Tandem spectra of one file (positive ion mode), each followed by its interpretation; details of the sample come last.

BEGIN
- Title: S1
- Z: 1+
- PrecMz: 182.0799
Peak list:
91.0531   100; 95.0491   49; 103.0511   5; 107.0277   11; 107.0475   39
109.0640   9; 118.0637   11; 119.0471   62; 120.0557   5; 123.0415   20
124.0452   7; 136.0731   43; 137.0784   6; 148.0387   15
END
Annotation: Peaks explained: 119.0471 C8H7O+, 107.0475 C7H7O+, 95.0491 C6H7O+, 91.0531 C7H7+. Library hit: Tyrosine; C9H11NO3; [M+H]+; NC(Cc1ccc(O)cc1)C(=O)O. Alternative with the same formula: 3-Hydroxyphenylalanine (NC(Cc1cccc(O)c1)C(=O)O). tR 0.4 min.

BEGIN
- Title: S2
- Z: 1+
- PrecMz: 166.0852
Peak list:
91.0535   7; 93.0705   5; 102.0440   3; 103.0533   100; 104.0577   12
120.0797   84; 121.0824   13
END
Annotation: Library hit: Phenylalanine; C9H11NO2; [M+H]+; NC(Cc1ccccc1)C(=O)O. tR 0.4 min.

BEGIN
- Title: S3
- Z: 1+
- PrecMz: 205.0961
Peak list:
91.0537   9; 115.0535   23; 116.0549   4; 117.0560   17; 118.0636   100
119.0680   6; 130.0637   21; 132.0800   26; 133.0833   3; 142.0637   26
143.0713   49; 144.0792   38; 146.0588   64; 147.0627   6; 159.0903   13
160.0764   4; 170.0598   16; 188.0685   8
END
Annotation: Fragments: 146.0588 C9H8NO+, 144.0792 C10H10N+, 142.0637 C10H8N+, 132.0800 C9H10N+, 118.0636 C8H8N+, 115.0535 C9H7+. C11H12N2O2, seen as [M+H]+. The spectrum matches Tryptophan, NC(Cc1c[nH]c2ccccc12)C(=O)O (MSI level 2). tR 0.8 min.

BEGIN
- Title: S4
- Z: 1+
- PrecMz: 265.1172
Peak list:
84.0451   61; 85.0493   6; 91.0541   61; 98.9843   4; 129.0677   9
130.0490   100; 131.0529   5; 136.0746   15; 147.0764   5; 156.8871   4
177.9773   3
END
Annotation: Fragments: 147.0764 C5H11N2O3+, 136.0746 C8H10NO+, 130.0490 C5H8NO3+, 129.0677 C10H9+, 91.0541 C7H7+, 84.0451 C4H6NO+. C13H16N2O4, seen as [M+H]+. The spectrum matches Phenylacetylglutamine, NC(=O)CCC(NC(=O)Cc1ccccc1)C(=O)O (MSI level 2). tR 1.6 min.

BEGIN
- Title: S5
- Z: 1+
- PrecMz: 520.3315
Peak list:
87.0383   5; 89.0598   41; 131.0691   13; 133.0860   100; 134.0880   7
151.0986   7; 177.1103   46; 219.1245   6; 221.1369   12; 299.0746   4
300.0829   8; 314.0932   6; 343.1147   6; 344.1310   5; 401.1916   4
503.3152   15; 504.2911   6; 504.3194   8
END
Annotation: Level 3: C22H46O12 | [M+NH4]+ | undecaethylene glycol or isomer | OCCOCCOCCOCCOCCOCCOCCOCCOCCOCCOCCO. tR 3.2 min.

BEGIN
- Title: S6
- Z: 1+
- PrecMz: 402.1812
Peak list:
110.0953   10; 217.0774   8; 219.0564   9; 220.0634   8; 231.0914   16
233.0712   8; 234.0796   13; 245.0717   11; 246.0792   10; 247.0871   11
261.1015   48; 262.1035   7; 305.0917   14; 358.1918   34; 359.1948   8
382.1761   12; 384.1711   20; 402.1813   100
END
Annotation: Formula C21H24FN3O4, ion [M+H]+. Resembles moxifloxacin (COc1c(N2CC3CCCNC3C2)c(F)cc2c(=O)c(C(=O)O)cn(C3CC3)c12) but not peak for peak; possibly an isomer. tR 3.6 min.

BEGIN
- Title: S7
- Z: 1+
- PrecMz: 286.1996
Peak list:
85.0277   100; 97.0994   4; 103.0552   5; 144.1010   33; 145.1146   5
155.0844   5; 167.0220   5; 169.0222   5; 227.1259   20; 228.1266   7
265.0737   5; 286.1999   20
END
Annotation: Lipid: CAR 8:1 (C15H27NO4, [M+H]+). tR 3.6 min.

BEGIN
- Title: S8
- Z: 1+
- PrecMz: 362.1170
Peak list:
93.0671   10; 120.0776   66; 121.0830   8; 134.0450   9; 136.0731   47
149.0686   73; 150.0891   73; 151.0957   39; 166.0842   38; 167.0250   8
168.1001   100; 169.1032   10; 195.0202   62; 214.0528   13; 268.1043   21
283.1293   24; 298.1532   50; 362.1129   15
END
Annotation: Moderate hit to Omeprazole sulfone, COc1ccc2[nH]c(S(=O)(=O)Cc3ncc(C)c(OC)c3C)nc2c1; C17H19N3O4S as [M+H]+. The formula is firmer than the structure. tR 3.9 min.

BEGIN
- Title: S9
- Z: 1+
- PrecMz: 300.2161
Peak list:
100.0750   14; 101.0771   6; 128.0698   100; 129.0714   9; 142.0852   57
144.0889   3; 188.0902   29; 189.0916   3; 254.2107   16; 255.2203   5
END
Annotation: Likely formula C16H29NO4 ([M+H]+, ion C16H30NO4+). Class: Carboxylic acids and derivatives. (p = 0.98). tR 4.5 min.
Possible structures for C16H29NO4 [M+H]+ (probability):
0.22 4-(2-ethylhexoxy)-4-oxo-2-pyrrolidin-1-ylbutanoic acid, CCCCC(CC)COC(=O)CC(C(=O)O)N1CCCC1
0.08 CCCCC(CC)COC(=O)CCN1CCCC1C(=O)O (in silico)
0.70 none of these

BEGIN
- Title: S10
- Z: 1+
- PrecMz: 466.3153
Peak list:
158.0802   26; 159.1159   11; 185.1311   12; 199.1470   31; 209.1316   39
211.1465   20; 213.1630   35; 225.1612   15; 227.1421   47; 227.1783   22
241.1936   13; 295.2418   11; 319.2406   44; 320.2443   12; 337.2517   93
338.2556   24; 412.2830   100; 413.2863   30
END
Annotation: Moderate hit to glycocholic acid, CC(CCC(=O)NCC(=O)O)C1CCC2C3C(O)CC4CC(O)CCC4(C)C3CC(O)C12C; C26H43NO6 as [M+H]+. The formula is firmer than the structure. Ambiguous: glycohyocholic acid (CC(CCC(=O)NCC(=O)O)C1CCC2C3C(O)C(O)C4CC(O)CCC4(C)C3CCC12C) fits too. tR 4.7 min.

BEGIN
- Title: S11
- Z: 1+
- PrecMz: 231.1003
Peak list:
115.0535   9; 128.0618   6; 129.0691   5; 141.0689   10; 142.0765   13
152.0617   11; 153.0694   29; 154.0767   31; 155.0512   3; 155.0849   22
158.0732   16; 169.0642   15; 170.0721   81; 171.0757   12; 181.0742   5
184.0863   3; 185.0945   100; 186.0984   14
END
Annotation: Fragments: 185.0945 C13H13O+, 169.0642 C12H9O+, 155.0849 C12H11+, 153.0694 C12H9+, 141.0689 C11H9+, 115.0535 C9H7+. Likely formula C14H14O3 ([M+H]+, ion C14H15O3+). Class: Naphthalenes. (p = 0.97). tR 4.9 min.

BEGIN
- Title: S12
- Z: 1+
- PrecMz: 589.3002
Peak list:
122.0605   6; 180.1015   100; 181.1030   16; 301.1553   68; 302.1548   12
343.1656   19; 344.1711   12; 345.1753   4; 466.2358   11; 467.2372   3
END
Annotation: Likely formula C33H40N4O6 ([M+H]+, ion C33H41N4O6+). (p = 0.96). tR 5.2 min.
Possible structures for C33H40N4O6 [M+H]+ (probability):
0.40 C=CC1=C(C)C(Cc2[nH]c(Cc3[nH]c(CC4NC(=O)C(C)=C4C=C)c(C)c3CCC(=O)O)c(CCC(=O)O)c2C)NC1=O
0.03 C=CC1=C(C)C(Cc2[nH]c(Cc3[nH]c(CC4NC(=O)C(C=C)=C4C)c(C)c3CCC(=O)O)c(CCC(=O)O)c2C)NC1=O (in silico)
0.57 none of these

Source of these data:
Sample origin: Homo sapiens
Instrument: maXis
Material: plasma
Title: S aureus infection biomarkers
Repository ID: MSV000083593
